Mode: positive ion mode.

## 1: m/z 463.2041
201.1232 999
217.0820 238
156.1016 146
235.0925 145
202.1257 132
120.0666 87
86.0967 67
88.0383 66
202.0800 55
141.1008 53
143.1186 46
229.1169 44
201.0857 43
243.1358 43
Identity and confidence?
The ion is C18H31N4O10+. Likely class: Polypeptides. Retention 186 s.

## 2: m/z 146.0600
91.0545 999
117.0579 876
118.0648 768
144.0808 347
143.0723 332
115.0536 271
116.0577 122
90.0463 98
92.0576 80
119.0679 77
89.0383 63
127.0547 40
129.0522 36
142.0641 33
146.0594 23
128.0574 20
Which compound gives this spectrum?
The ion is C9H8NO+. Likely class: Indoles and derivatives. May be an in-source fragment. Retention 196 s.

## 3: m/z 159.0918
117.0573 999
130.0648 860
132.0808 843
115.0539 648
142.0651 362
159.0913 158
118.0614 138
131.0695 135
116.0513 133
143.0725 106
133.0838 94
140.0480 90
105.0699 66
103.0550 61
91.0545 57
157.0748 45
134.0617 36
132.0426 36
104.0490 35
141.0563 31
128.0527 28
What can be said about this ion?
C10H11N2+; most likely C10H10N2 as [M+H]+. No structure assigned. Likely class: Indoles and derivatives. Retention 196 s.
Chance of each structure for C10H10N2 [M+H]+: 1,2,3,4-tetrahydropyrrolo[2,3-b]indole, c1ccc2c3c([nH]c2c1)NCC3 (0.25); 3-(aziridin-2-yl)-1H-indole, c1ccc2c(C3CN3)c[nH]c2c1 (0.10); 2-(1H-indol-3-yl)ethanimine, N=CCc1c[nH]c2ccccc12 (0.06); not listed (0.59)

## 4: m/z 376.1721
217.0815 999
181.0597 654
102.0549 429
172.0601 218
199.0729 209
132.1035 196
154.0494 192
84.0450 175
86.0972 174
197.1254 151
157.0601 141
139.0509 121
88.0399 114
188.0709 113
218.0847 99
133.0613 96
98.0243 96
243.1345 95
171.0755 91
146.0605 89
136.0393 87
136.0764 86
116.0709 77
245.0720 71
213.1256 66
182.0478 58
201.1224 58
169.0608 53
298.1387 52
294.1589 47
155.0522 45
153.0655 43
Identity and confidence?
C15H26N3O8+; most likely C15H25N3O8 as [M+H]+. No structure assigned. Likely class: Polypeptides. Retention 199 s.
Chance of each structure for C15H25N3O8 [M+H]+: Asp-Glu-Leu, CC(C)CC(NC(=O)C(CCC(=O)O)NC(=O)C(N)CC(=O)O)C(=O)O (0.10); Asp-Glu-Ile, CCC(C)C(NC(=O)C(CCC(=O)O)NC(=O)C(N)CC(=O)O)C(=O)O (0.07); Glu-Asp-Ile, CCC(C)C(NC(=O)C(CC(=O)O)NC(=O)C(N)CCC(=O)O)C(=O)O (0.04); not listed (0.79)

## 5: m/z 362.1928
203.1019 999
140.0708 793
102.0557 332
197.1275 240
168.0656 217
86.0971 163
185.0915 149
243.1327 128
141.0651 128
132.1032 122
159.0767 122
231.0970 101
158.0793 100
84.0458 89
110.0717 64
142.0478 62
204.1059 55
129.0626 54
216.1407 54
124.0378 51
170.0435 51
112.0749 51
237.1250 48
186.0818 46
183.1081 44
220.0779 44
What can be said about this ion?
C15H28N3O7+; most likely C15H27N3O7 as [M+H]+. No structure assigned. Retention 204 s.
Chance of each structure for C15H27N3O7 [M+H]+: Thr-Glu-Leu, CC(C)CC(NC(=O)C(CCC(=O)O)NC(=O)C(N)C(C)O)C(=O)O (0.16); Thr-Glu-Ile, CCC(C)C(NC(=O)C(CCC(=O)O)NC(=O)C(N)C(C)O)C(=O)O (0.14); not listed (0.70)

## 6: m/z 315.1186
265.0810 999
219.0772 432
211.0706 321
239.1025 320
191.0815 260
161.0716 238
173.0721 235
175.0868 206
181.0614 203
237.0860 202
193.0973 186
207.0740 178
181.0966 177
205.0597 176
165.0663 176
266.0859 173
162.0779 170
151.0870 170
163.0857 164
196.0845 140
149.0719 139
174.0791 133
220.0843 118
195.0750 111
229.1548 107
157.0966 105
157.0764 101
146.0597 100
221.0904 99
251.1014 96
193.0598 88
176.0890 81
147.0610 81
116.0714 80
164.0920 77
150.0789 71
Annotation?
C13H19N2O7+; most likely C13H18N2O7 as [M+H]+. No structure assigned. Likely class: Carboxylic acids and derivatives. Retention 205 s.

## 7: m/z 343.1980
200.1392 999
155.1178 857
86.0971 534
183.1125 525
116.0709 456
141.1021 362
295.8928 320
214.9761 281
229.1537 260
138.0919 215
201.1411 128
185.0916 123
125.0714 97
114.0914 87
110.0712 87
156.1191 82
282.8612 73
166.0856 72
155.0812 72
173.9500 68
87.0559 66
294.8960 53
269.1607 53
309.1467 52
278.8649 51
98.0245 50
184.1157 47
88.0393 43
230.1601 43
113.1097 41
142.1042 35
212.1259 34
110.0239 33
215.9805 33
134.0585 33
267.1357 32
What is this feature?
C15H27N4O5+; most likely C15H26N4O5 as [M+H]+. No structure assigned. Likely class: Carboxylic acids and derivatives. Retention 211 s.
Chance of each structure for C15H26N4O5 [M+H]+: Asn-Ile-Pro, CCC(C)C(NC(=O)C(N)CC(N)=O)C(=O)N1CCCC1C(=O)O (0.15); Asn-Leu-Pro, CC(C)CC(NC(=O)C(N)CC(N)=O)C(=O)N1CCCC1C(=O)O (0.03); not listed (0.82)

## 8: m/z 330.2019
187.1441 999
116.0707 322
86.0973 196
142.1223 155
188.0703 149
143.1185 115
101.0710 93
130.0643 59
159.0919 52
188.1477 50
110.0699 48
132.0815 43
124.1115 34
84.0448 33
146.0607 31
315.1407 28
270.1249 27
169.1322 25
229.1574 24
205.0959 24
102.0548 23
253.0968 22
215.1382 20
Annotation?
C15H28N3O5+; most likely C15H27N3O5 as [M+H]+. No structure assigned. Likely class: Carboxylic acids and derivatives. Retention 213 s.
Chance of each structure for C15H27N3O5 [M+H]+: Thr-Ile-Pro, CCC(C)C(NC(=O)C(N)C(C)O)C(=O)N1CCCC1C(=O)O (0.11); Thr-Leu-Pro, CC(C)CC(NC(=O)C(N)C(C)O)C(=O)N1CCCC1C(=O)O (0.05); not listed (0.84)

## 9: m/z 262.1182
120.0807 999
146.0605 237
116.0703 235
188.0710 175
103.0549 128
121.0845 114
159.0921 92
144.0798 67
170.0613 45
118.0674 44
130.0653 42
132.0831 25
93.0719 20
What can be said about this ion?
C13H16N3O3+; most likely C13H15N3O3 as [M+H]+. No structure assigned. Likely class: Carboxylic acids and derivatives. Retention 215 s.
Chance of each structure for C13H15N3O3 [M+H]+: Glycyl-tryptophan, NCC(=O)NC(Cc1c[nH]c2ccccc12)C(=O)O (0.36); not listed (0.64)

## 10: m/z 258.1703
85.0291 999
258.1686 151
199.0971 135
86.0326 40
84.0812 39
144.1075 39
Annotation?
The ion is C13H24NO4+. Retention 223 s.

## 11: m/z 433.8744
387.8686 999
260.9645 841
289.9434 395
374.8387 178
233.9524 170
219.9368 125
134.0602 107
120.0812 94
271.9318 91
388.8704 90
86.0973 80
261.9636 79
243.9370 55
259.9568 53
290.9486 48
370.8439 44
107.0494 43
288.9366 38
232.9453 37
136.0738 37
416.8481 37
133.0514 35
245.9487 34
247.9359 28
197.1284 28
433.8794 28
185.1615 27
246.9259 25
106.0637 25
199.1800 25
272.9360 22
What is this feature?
The ion is C14H10BrClNO2S3+. Likely class: Carboxylic acids and derivatives. Retention 229 s.

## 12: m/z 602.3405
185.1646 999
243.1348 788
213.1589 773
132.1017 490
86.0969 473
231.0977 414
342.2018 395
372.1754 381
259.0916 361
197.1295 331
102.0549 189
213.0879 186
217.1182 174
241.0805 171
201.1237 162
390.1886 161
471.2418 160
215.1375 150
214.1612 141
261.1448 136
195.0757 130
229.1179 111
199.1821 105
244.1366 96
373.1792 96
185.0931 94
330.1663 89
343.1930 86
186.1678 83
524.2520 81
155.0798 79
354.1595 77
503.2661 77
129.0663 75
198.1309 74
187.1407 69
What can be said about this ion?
C27H48N5O10+; most likely C27H47N5O10 as [M+H]+. No structure assigned. Retention 240 s.

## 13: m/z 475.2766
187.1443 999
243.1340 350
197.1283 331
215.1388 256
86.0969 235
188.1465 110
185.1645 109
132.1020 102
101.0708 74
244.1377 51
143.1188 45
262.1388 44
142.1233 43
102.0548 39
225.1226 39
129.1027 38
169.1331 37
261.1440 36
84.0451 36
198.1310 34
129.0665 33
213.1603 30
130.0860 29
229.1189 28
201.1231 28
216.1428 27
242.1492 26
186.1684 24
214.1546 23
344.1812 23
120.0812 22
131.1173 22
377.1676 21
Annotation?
C21H39N4O8+; most likely C21H38N4O8 as [M+H]+. No structure assigned. Retention 242 s.

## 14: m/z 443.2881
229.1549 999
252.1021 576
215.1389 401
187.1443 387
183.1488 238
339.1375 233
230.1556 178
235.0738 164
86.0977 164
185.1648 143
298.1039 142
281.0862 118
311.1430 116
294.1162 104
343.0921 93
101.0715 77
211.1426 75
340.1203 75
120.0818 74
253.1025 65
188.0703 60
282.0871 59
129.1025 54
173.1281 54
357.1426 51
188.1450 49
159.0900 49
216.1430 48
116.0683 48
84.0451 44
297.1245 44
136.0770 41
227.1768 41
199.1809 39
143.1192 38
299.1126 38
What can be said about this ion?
C21H39N4O6+; most likely C21H38N4O6 as [M+H]+. No structure assigned. Retention 248 s.

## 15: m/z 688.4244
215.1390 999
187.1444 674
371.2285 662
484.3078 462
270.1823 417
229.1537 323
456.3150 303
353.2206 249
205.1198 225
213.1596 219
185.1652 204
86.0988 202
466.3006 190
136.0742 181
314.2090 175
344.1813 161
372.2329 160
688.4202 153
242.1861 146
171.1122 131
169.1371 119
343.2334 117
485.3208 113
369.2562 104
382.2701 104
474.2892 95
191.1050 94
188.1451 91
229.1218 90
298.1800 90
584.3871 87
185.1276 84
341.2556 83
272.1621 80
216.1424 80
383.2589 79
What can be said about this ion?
C31H58N7O10+; most likely C31H57N7O10 as [M+H]+. No structure assigned. Retention 248 s.

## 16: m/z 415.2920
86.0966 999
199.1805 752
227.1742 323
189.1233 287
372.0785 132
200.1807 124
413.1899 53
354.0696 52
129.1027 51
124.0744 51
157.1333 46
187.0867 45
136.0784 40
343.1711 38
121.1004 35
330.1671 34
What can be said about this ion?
C20H39N4O5+; most likely C20H38N4O5 as [M+H]+. No structure assigned. Likely class: Polypeptides. Retention 249 s.

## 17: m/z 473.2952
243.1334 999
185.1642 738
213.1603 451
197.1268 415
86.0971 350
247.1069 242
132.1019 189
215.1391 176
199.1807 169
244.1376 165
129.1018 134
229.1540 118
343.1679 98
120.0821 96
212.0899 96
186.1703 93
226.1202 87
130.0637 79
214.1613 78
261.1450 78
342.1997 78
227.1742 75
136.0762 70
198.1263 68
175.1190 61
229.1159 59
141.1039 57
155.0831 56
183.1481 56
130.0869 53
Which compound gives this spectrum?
C22H41N4O7+; most likely C22H40N4O7 as [M+H]+. No structure assigned. Retention 251 s.

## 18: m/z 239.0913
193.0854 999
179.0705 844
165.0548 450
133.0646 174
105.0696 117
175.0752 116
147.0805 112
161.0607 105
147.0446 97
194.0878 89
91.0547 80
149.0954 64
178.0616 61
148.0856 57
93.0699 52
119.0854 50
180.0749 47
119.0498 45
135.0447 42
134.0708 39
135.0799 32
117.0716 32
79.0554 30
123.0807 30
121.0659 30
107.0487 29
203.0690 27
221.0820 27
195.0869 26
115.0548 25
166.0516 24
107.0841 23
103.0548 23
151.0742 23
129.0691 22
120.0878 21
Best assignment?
C12H15O5+; most likely C12H14O5 as [M+H]+. No structure assigned. Retention 256 s.
Chance of each structure for C12H14O5 [M+H]+: 3-carboxy-4-methyl-5-propylene-2-furanpropanoic acid, CC=Cc1oc(CCC(=O)O)c(C(=O)O)c1C (0.40); 3,4-dimethyl-5-carboxyethyl-2-furanacrylic acid, Cc1c(C=CC(=O)O)oc(CCC(=O)O)c1C (0.05); not listed (0.55)

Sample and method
Species: Kyphosus hawaiiensis
Instrument: maXis
Preparation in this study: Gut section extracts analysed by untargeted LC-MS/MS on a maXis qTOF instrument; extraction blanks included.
Sample metadata: setting: farmed; treatment: mixed Sargassum and Gracilaria diet; material: gut (foregut or midgut)
Data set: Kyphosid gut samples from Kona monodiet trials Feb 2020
Tags: fish, seaweed, digestion, metabolomics
